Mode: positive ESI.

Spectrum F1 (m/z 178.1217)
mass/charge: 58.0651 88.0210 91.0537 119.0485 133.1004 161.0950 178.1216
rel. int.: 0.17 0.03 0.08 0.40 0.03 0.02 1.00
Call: Composition C11H16NO+; not identified further. Elutes at 6.6 min.
Chance of each structure for C11H16NO [M]+: (3-formylphenyl)methyl-trimethylazanium, C[N+](C)(C)Cc1cccc(C=O)c1: 0.18 | (2-formylphenyl)methyl-trimethylazanium, C[N+](C)(C)Cc1ccccc1C=O: 0.18 | trimethyl(phenacyl)azanium, C[N+](C)(C)CC(=O)c1ccccc1: 0.16 | (4-formylphenyl)methyl-trimethylazanium, C[N+](C)(C)Cc1ccc(C=O)cc1: 0.04 | none of these: 0.44
Peak formulas, by exact mass: 178.1216 = C11H16NO+ precursor | 161.0950 = C11H13O+ | 133.1004 = C10H13+ | 119.0485 = C8H7O+ | 91.0537 = C7H7+ | 58.0651 = C3H8N+

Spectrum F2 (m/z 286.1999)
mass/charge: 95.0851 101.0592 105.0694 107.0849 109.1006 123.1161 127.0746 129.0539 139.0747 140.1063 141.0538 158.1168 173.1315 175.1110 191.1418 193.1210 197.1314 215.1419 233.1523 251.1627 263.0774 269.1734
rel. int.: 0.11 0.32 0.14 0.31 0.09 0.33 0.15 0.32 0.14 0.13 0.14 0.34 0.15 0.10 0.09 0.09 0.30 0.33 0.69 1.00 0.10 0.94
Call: Composition C15H28NO4+; not identified further. Elutes at 6.6 min.
Peak formulas, by exact mass: 269.1734 = C15H25O4+ | 251.1627 = C15H23O3+ | 233.1523 = C15H21O2+ | 215.1419 = C15H19O+ | 197.1314 = C15H17+ | 193.1210 = C12H17O2+ | 191.1418 = C13H19O+ | 175.1110 = C12H15O+ | 173.1315 = C13H17+ | 158.1168 = C8H16NO2+ | 141.0538 = C7H9O3+ | 139.0747 = C8H11O2+ | 129.0539 = C6H9O3+ | 127.0746 = C7H11O2+ | 123.1161 = C9H15+ | 109.1006 = C8H13+ | 107.0849 = C8H11+ | 105.0694 = C8H9+ | 101.0592 = C5H9O2+ | 95.0851 = C7H11+

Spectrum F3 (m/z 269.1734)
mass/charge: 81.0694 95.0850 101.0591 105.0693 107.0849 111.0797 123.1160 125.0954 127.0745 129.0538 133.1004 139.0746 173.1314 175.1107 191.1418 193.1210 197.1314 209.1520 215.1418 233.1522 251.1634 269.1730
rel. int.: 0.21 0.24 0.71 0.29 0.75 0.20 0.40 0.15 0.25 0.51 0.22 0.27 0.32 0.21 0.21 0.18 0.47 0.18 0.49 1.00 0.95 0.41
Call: Composition C15H25O4+; not identified further. Elutes at 6.5 min.
Peak formulas, by exact mass: 269.1730 = C15H25O4+ precursor | 251.1634 = C15H23O3+ | 233.1522 = C15H21O2+ | 215.1418 = C15H19O+ | 209.1520 = C13H21O2+ | 197.1314 = C15H17+ | 193.1210 = C12H17O2+ | 191.1418 = C13H19O+ | 175.1107 = C12H15O+ | 173.1314 = C13H17+ | 139.0746 = C8H11O2+ | 133.1004 = C10H13+ | 129.0538 = C6H9O3+ | 127.0745 = C7H11O2+ | 125.0954 = C8H13O+ | 123.1160 = C9H15+ | 111.0797 = C7H11O+ | 107.0849 = C8H11+ | 105.0693 = C8H9+ | 101.0591 = C5H9O2+ | 95.0850 = C7H11+ | 81.0694 = C6H9+

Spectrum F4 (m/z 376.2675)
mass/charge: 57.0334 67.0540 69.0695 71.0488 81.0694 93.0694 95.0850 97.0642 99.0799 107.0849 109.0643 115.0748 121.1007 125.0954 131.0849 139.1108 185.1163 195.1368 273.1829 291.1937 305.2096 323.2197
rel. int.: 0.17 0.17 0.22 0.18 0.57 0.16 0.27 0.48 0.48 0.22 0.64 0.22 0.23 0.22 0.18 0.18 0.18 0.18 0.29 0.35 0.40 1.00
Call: Likely formula C19H34O6 ([M+NH4]+, ion C19H38NO6+). Elutes at 6.5 min.
Peak formulas, by exact mass: 323.2197 = C19H31O4+ | 305.2096 = C19H29O3+ | 291.1937 = C18H27O3+ | 273.1829 = C18H25O2+ | 195.1368 = C12H19O2+ | 185.1163 = C10H17O3+ | 139.1108 = C9H15O+ | 131.0849 = C10H11+ | 125.0954 = C8H13O+ | 121.1007 = C9H13+ | 115.0748 = C6H11O2+ | 109.0643 = C7H9O+ | 107.0849 = C8H11+ | 99.0799 = C6H11O+ | 97.0642 = C6H9O+ | 95.0850 = C7H11+ | 93.0694 = C7H9+ | 81.0694 = C6H9+ | 71.0488 = C4H7O+ | 69.0695 = C5H9+ | 67.0540 = C5H7+ | 57.0334 = C3H5O+

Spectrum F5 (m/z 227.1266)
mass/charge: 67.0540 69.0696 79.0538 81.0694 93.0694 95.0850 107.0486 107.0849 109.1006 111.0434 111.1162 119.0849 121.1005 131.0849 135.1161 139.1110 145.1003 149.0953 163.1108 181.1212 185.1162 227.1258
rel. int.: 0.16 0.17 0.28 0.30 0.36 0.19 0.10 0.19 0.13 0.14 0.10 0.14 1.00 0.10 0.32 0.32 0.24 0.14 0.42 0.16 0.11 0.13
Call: Composition C12H19O4+; not identified further. Elutes at 6.6 min.
Peak formulas, by exact mass: 227.1258 = C12H19O4+ precursor | 185.1162 = C10H17O3+ | 181.1212 = C11H17O2+ | 163.1108 = C11H15O+ | 149.0953 = C10H13O+ | 145.1003 = C11H13+ | 139.1110 = C9H15O+ | 135.1161 = C10H15+ | 131.0849 = C10H11+ | 121.1005 = C9H13+ | 119.0849 = C9H11+ | 111.1162 = C8H15+ | 111.0434 = C6H7O2+ | 109.1006 = C8H13+ | 107.0849 = C8H11+ | 107.0486 = C7H7O+ | 95.0850 = C7H11+ | 93.0694 = C7H9+ | 81.0694 = C6H9+ | 79.0538 = C6H7+ | 69.0696 = C5H9+ | 67.0540 = C5H7+

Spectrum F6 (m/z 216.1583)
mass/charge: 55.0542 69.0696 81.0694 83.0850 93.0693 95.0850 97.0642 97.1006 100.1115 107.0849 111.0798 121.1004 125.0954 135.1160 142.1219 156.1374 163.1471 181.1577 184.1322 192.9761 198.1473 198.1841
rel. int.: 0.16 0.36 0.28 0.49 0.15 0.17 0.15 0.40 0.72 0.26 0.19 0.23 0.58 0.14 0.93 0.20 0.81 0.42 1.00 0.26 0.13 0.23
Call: Composition C11H22NO3+; not identified further. Elutes at 6.5 min.
Peak formulas, by exact mass: 198.1473 = C11H20NO2+ | 184.1322 = C10H18NO2+ | 156.1374 = C9H18NO+ | 142.1219 = C8H16NO+ | 135.1160 = C10H15+ | 125.0954 = C8H13O+ | 121.1004 = C9H13+ | 111.0798 = C7H11O+ | 107.0849 = C8H11+ | 100.1115 = C6H14N+ | 97.1006 = C7H13+ | 97.0642 = C6H9O+ | 95.0850 = C7H11+ | 93.0693 = C7H9+ | 83.0850 = C6H11+ | 81.0694 = C6H9+ | 69.0696 = C5H9+ | 55.0542 = C4H7+

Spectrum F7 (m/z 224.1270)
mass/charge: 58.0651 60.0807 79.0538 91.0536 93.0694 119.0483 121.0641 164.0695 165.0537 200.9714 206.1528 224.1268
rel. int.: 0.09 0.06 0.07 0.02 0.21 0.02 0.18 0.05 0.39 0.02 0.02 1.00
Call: Composition C12H18NO3+; not identified further. Elutes at 6.4 min.
Peak formulas, by exact mass: 224.1268 = C12H18NO3+ precursor | 165.0537 = C9H9O3+ | 164.0695 = C9H10NO2+ | 121.0641 = C8H9O+ | 119.0483 = C8H7O+ | 93.0694 = C7H9+ | 91.0536 = C7H7+ | 79.0538 = C6H7+ | 60.0807 = C3H10N+ | 58.0651 = C3H8N+

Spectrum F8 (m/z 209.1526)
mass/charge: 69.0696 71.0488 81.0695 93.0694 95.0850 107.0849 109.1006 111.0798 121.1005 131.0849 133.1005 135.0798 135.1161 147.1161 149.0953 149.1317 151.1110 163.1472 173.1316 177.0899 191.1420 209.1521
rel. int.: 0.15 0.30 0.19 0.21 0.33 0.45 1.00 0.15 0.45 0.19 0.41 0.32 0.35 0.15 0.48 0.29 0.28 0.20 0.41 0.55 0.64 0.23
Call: Composition C13H21O2+; not identified further. Elutes at 6.4 min.
Peak formulas, by exact mass: 209.1521 = C13H21O2+ precursor | 191.1420 = C13H19O+ | 173.1316 = C13H17+ | 163.1472 = C12H19+ | 151.1110 = C10H15O+ | 149.1317 = C11H17+ | 149.0953 = C10H13O+ | 147.1161 = C11H15+ | 135.1161 = C10H15+ | 135.0798 = C9H11O+ | 133.1005 = C10H13+ | 131.0849 = C10H11+ | 121.1005 = C9H13+ | 111.0798 = C7H11O+ | 109.1006 = C8H13+ | 107.0849 = C8H11+ | 95.0850 = C7H11+ | 93.0694 = C7H9+ | 81.0695 = C6H9+ | 71.0488 = C4H7O+ | 69.0696 = C5H9+

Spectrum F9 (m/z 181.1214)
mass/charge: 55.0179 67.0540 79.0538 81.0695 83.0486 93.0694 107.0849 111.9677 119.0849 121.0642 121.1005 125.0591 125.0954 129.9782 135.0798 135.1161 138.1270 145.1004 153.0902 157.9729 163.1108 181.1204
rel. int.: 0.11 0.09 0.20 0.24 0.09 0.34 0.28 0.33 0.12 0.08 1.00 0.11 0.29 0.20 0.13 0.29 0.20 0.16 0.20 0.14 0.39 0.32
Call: Composition C11H17O2+; not identified further. Elutes at 6.6 min.
Peak formulas, by exact mass: 181.1204 = C11H17O2+ precursor | 163.1108 = C11H15O+ | 153.0902 = C9H13O2+ | 145.1004 = C11H13+ | 135.1161 = C10H15+ | 135.0798 = C9H11O+ | 125.0954 = C8H13O+ | 125.0591 = C7H9O2+ | 121.1005 = C9H13+ | 121.0642 = C8H9O+ | 119.0849 = C9H11+ | 107.0849 = C8H11+ | 93.0694 = C7H9+ | 83.0486 = C5H7O+ | 81.0695 = C6H9+ | 79.0538 = C6H7+ | 67.0540 = C5H7+ | 55.0179 = C3H3O+

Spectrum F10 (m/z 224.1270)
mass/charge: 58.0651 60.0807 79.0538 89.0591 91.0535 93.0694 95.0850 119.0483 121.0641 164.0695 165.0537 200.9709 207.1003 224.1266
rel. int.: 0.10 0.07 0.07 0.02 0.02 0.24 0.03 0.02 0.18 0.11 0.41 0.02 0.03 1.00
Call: Composition C12H18NO3+; not identified further. Elutes at 6.4 min.
Peak formulas, by exact mass: 224.1266 = C12H18NO3+ precursor | 207.1003 = C12H15O3+ | 165.0537 = C9H9O3+ | 164.0695 = C9H10NO2+ | 121.0641 = C8H9O+ | 119.0483 = C8H7O+ | 95.0850 = C7H11+ | 93.0694 = C7H9+ | 91.0535 = C7H7+ | 79.0538 = C6H7+ | 60.0807 = C3H10N+ | 58.0651 = C3H8N+

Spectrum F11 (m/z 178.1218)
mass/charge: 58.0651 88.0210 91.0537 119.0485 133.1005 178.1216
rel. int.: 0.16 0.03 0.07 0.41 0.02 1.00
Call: Composition C11H16NO+; not identified further. Elutes at 6.3 min.
Chance of each structure for C11H16NO [M]+: (3-formylphenyl)methyl-trimethylazanium, C[N+](C)(C)Cc1cccc(C=O)c1: 0.09 | (2-formylphenyl)methyl-trimethylazanium, C[N+](C)(C)Cc1ccccc1C=O: 0.09 | trimethyl(phenacyl)azanium, C[N+](C)(C)CC(=O)c1ccccc1: 0.09 | (4-formylphenyl)methyl-trimethylazanium, C[N+](C)(C)Cc1ccc(C=O)cc1: 0.04 | none of these: 0.69
Peak formulas, by exact mass: 178.1216 = C11H16NO+ precursor | 133.1005 = C10H13+ | 119.0485 = C8H7O+ | 91.0537 = C7H7+ | 58.0651 = C3H8N+

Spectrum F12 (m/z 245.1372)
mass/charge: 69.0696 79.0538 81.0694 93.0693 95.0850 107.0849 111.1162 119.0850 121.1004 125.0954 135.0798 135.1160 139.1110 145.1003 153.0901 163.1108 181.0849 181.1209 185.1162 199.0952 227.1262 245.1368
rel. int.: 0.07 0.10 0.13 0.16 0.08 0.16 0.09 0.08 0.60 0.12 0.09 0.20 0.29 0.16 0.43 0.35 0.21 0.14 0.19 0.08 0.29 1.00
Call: Composition C12H21O5+; not identified further. Elutes at 6.6 min.
Peak formulas, by exact mass: 245.1368 = C12H21O5+ precursor | 227.1262 = C12H19O4+ | 199.0952 = C10H15O4+ | 185.1162 = C10H17O3+ | 181.1209 = C11H17O2+ | 181.0849 = C10H13O3+ | 163.1108 = C11H15O+ | 153.0901 = C9H13O2+ | 145.1003 = C11H13+ | 139.1110 = C9H15O+ | 135.1160 = C10H15+ | 135.0798 = C9H11O+ | 125.0954 = C8H13O+ | 121.1004 = C9H13+ | 119.0850 = C9H11+ | 111.1162 = C8H15+ | 107.0849 = C8H11+ | 95.0850 = C7H11+ | 93.0693 = C7H9+ | 81.0694 = C6H9+ | 79.0538 = C6H7+ | 69.0696 = C5H9+

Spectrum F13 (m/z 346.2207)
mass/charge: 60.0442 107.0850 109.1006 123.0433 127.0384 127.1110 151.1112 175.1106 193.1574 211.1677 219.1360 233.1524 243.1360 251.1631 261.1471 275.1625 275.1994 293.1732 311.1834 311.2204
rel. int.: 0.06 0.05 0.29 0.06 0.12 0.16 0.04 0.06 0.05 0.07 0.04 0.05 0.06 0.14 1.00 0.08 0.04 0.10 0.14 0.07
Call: Likely formula C17H28O6 ([M+NH4]+, ion C17H32NO6+). Elutes at 6.3 min.
Peak formulas, by exact mass: 311.1834 = C17H27O5+ | 293.1732 = C17H25O4+ | 275.1625 = C17H23O3+ | 261.1471 = C16H21O3+ | 251.1631 = C15H23O3+ | 243.1360 = C16H19O2+ | 233.1524 = C15H21O2+ | 219.1360 = C14H19O2+ | 211.1677 = C13H23O2+ | 193.1574 = C13H21O+ | 175.1106 = C12H15O+ | 151.1112 = C10H15O+ | 127.1110 = C8H15O+ | 127.0384 = C6H7O3+ | 123.0433 = C7H7O2+ | 109.1006 = C8H13+ | 107.0850 = C8H11+

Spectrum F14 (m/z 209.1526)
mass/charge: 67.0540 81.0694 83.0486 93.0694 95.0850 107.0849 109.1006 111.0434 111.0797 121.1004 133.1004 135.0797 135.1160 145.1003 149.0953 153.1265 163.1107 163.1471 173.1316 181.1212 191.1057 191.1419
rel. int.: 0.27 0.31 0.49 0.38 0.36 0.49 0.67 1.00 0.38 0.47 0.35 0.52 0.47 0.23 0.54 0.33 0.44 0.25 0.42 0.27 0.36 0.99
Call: Composition C13H21O2+; not identified further. Elutes at 6.5 min.
Peak formulas, by exact mass: 191.1419 = C13H19O+ | 181.1212 = C11H17O2+ | 173.1316 = C13H17+ | 163.1471 = C12H19+ | 163.1107 = C11H15O+ | 153.1265 = C10H17O+ | 149.0953 = C10H13O+ | 145.1003 = C11H13+ | 135.1160 = C10H15+ | 135.0797 = C9H11O+ | 133.1004 = C10H13+ | 121.1004 = C9H13+ | 111.0797 = C7H11O+ | 111.0434 = C6H7O2+ | 109.1006 = C8H13+ | 107.0849 = C8H11+ | 95.0850 = C7H11+ | 93.0694 = C7H9+ | 83.0486 = C5H7O+ | 81.0694 = C6H9+ | 67.0540 = C5H7+

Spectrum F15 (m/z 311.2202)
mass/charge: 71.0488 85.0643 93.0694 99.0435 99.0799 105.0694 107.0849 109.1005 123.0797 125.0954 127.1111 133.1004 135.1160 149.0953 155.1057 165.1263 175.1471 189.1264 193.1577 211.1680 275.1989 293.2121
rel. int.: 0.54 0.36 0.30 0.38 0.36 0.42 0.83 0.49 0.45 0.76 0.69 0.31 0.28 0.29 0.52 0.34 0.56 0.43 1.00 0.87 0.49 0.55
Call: Composition C18H31O4+; not identified further. Elutes at 6.3 min.
Peak formulas, by exact mass: 275.1989 = C18H27O2+ | 211.1680 = C13H23O2+ | 193.1577 = C13H21O+ | 175.1471 = C13H19+ | 165.1263 = C11H17O+ | 155.1057 = C9H15O2+ | 149.0953 = C10H13O+ | 135.1160 = C10H15+ | 133.1004 = C10H13+ | 127.1111 = C8H15O+ | 125.0954 = C8H13O+ | 123.0797 = C8H11O+ | 109.1005 = C8H13+ | 107.0849 = C8H11+ | 105.0694 = C8H9+ | 99.0799 = C6H11O+ | 99.0435 = C5H7O2+ | 93.0694 = C7H9+ | 85.0643 = C5H9O+ | 71.0488 = C4H7O+

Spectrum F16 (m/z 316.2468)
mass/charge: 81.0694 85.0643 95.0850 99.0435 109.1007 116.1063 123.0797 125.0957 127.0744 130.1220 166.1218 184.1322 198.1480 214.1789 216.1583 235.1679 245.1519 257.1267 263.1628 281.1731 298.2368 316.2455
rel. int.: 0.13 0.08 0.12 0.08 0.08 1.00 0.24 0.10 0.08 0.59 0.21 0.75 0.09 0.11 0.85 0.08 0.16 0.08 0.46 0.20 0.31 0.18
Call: Tentative composition C17H34NO4+. Elutes at 6.6 min.
Peak formulas, by exact mass: 316.2455 = C17H34NO4+ precursor | 298.2368 = C17H32NO3+ | 235.1679 = C15H23O2+ | 216.1583 = C11H22NO3+ | 214.1789 = C12H24NO2+ | 198.1480 = C11H20NO2+ | 184.1322 = C10H18NO2+ | 166.1218 = C10H16NO+ | 130.1220 = C7H16NO+ | 127.0744 = C7H11O2+ | 125.0957 = C8H13O+ | 123.0797 = C8H11O+ | 116.1063 = C6H14NO+ | 109.1007 = C8H13+ | 99.0435 = C5H7O2+ | 95.0850 = C7H11+ | 85.0643 = C5H9O+ | 81.0694 = C6H9+

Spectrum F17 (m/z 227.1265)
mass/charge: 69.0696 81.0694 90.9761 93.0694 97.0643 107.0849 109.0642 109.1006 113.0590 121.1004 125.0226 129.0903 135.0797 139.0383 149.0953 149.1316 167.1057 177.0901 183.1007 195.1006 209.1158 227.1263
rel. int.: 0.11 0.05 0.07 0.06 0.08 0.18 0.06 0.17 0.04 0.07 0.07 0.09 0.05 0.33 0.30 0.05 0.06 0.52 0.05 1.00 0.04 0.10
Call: Composition C12H19O4+; not identified further. Elutes at 6.5 min.
Peak formulas, by exact mass: 227.1263 = C12H19O4+ precursor | 209.1158 = C12H17O3+ | 195.1006 = C11H15O3+ | 183.1007 = C10H15O3+ | 177.0901 = C11H13O2+ | 167.1057 = C10H15O2+ | 149.1316 = C11H17+ | 149.0953 = C10H13O+ | 139.0383 = C7H7O3+ | 135.0797 = C9H11O+ | 129.0903 = C7H13O2+ | 125.0226 = C6H5O3+ | 121.1004 = C9H13+ | 113.0590 = C6H9O2+ | 109.1006 = C8H13+ | 109.0642 = C7H9O+ | 107.0849 = C8H11+ | 97.0643 = C6H9O+ | 93.0694 = C7H9+ | 81.0694 = C6H9+ | 69.0696 = C5H9+

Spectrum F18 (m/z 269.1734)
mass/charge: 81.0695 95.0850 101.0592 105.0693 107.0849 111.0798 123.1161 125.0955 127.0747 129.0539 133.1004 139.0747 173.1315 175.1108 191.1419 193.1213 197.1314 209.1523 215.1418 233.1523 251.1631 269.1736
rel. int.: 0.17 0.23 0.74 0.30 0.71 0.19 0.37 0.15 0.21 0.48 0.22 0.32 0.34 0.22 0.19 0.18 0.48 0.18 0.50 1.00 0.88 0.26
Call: Composition C15H25O4+; not identified further. Elutes at 6.6 min.
Peak formulas, by exact mass: 269.1736 = C15H25O4+ precursor | 251.1631 = C15H23O3+ | 233.1523 = C15H21O2+ | 215.1418 = C15H19O+ | 209.1523 = C13H21O2+ | 197.1314 = C15H17+ | 193.1213 = C12H17O2+ | 191.1419 = C13H19O+ | 175.1108 = C12H15O+ | 173.1315 = C13H17+ | 139.0747 = C8H11O2+ | 133.1004 = C10H13+ | 129.0539 = C6H9O3+ | 127.0747 = C7H11O2+ | 125.0955 = C8H13O+ | 123.1161 = C9H15+ | 111.0798 = C7H11O+ | 107.0849 = C8H11+ | 105.0693 = C8H9+ | 101.0592 = C5H9O2+ | 95.0850 = C7H11+ | 81.0695 = C6H9+

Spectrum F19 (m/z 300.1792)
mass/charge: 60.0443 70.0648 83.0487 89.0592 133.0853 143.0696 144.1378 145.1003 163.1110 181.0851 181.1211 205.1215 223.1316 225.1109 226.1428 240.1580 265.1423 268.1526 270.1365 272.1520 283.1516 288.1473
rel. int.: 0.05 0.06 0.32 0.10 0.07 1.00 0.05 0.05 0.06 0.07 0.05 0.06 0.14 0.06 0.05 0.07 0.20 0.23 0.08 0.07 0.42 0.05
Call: Composition C15H26NO5+; not identified further. Elutes at 6.4 min.
Peak formulas, by exact mass: 283.1516 = C15H23O5+ | 268.1526 = C14H22NO4+ | 265.1423 = C15H21O4+ | 240.1580 = C13H22NO3+ | 226.1428 = C12H20NO3+ | 225.1109 = C12H17O4+ | 223.1316 = C13H19O3+ | 205.1215 = C13H17O2+ | 181.1211 = C11H17O2+ | 181.0851 = C10H13O3+ | 163.1110 = C11H15O+ | 145.1003 = C11H13+ | 143.0696 = C7H11O3+ | 133.0853 = C6H13O3+ | 89.0592 = C4H9O2+ | 83.0487 = C5H7O+

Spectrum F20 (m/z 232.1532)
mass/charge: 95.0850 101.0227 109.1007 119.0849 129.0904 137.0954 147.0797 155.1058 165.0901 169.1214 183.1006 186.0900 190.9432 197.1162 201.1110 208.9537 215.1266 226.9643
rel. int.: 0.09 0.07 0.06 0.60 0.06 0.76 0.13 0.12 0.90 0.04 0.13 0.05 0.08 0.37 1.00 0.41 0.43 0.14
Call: Composition C11H22NO4+; not identified further. Elutes at 6.3 min.
Peak formulas, by exact mass: 215.1266 = C11H19O4+ | 201.1110 = C10H17O4+ | 197.1162 = C11H17O3+ | 183.1006 = C10H15O3+ | 169.1214 = C10H17O2+ | 165.0901 = C10H13O2+ | 155.1058 = C9H15O2+ | 147.0797 = C10H11O+ | 137.0954 = C9H13O+ | 129.0904 = C7H13O2+ | 119.0849 = C9H11+ | 109.1007 = C8H13+ | 101.0227 = C4H5O3+ | 95.0850 = C7H11+

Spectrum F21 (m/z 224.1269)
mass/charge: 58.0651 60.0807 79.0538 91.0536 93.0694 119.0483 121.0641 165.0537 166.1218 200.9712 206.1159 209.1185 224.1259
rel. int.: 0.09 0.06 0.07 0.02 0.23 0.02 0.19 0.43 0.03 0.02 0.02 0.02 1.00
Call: Composition C12H18NO3+; not identified further. Elutes at 6.6 min.
Peak formulas, by exact mass: 224.1259 = C12H18NO3+ precursor | 206.1159 = C12H16NO2+ | 166.1218 = C10H16NO+ | 165.0537 = C9H9O3+ | 121.0641 = C8H9O+ | 119.0483 = C8H7O+ | 93.0694 = C7H9+ | 91.0536 = C7H7+ | 79.0538 = C6H7+ | 60.0807 = C3H10N+ | 58.0651 = C3H8N+

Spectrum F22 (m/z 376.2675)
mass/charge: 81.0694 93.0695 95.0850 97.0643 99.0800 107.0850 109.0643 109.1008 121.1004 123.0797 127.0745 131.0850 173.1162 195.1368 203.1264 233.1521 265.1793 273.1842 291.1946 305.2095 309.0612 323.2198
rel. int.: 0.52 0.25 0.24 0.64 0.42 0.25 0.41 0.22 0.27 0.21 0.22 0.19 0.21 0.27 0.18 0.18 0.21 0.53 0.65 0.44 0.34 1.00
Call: Likely formula C19H34O6 ([M+NH4]+, ion C19H38NO6+). Elutes at 6.6 min.
Peak formulas, by exact mass: 323.2198 = C19H31O4+ | 305.2095 = C19H29O3+ | 291.1946 = C18H27O3+ | 273.1842 = C18H25O2+ | 203.1264 = C10H19O4+ | 195.1368 = C12H19O2+ | 173.1162 = C9H17O3+ | 131.0850 = C10H11+ | 127.0745 = C7H11O2+ | 123.0797 = C8H11O+ | 121.1004 = C9H13+ | 109.1008 = C8H13+ | 109.0643 = C7H9O+ | 107.0850 = C8H11+ | 99.0800 = C6H11O+ | 97.0643 = C6H9O+ | 95.0850 = C7H11+ | 93.0695 = C7H9+ | 81.0694 = C6H9+

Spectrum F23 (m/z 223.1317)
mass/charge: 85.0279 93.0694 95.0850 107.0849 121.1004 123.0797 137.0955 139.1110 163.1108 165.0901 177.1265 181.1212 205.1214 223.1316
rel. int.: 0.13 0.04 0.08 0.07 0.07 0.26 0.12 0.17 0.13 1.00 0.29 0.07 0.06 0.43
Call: Composition C13H19O3+; not identified further. Elutes at 6.6 min.
Peak formulas, by exact mass: 223.1316 = C13H19O3+ precursor | 205.1214 = C13H17O2+ | 181.1212 = C11H17O2+ | 177.1265 = C12H17O+ | 165.0901 = C10H13O2+ | 163.1108 = C11H15O+ | 139.1110 = C9H15O+ | 137.0955 = C9H13O+ | 123.0797 = C8H11O+ | 121.1004 = C9H13+ | 107.0849 = C8H11+ | 95.0850 = C7H11+ | 93.0694 = C7H9+ | 85.0279 = C4H5O2+

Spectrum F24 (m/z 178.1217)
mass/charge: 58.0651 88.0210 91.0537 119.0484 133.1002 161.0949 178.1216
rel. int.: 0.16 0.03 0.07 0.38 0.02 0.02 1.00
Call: Composition C11H16NO+; not identified further. Elutes at 6.5 min.
Chance of each structure for C11H16NO [M]+: (3-formylphenyl)methyl-trimethylazanium, C[N+](C)(C)Cc1cccc(C=O)c1: 0.18 | (2-formylphenyl)methyl-trimethylazanium, C[N+](C)(C)Cc1ccccc1C=O: 0.18 | trimethyl(phenacyl)azanium, C[N+](C)(C)CC(=O)c1ccccc1: 0.16 | (4-formylphenyl)methyl-trimethylazanium, C[N+](C)(C)Cc1ccc(C=O)cc1: 0.04 | none of these: 0.44
Peak formulas, by exact mass: 178.1216 = C11H16NO+ precursor | 161.0949 = C11H13O+ | 133.1002 = C10H13+ | 119.0484 = C8H7O+ | 91.0537 = C7H7+ | 58.0651 = C3H8N+

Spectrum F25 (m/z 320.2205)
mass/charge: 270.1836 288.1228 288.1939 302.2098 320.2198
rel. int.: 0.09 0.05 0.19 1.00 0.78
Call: Likely formula C19H29NO3 ([M+H]+, ion C19H30NO3+). Elutes at 6.3 min.
Peak formulas, by exact mass: 320.2198 = C19H30NO3+ precursor | 302.2098 = C19H28NO2+ | 288.1939 = C18H26NO2+ | 270.1836 = C18H24NO+

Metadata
Source given for the study: environmental samples
Preparation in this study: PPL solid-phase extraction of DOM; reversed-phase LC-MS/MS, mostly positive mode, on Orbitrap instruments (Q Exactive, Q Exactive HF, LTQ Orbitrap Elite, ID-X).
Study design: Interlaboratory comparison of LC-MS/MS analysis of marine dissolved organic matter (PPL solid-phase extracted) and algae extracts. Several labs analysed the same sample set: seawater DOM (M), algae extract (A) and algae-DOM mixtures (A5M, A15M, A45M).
Run details: extract: PPL solid-phase extraction; material: algae extract; method: laboratory 30
Dataset: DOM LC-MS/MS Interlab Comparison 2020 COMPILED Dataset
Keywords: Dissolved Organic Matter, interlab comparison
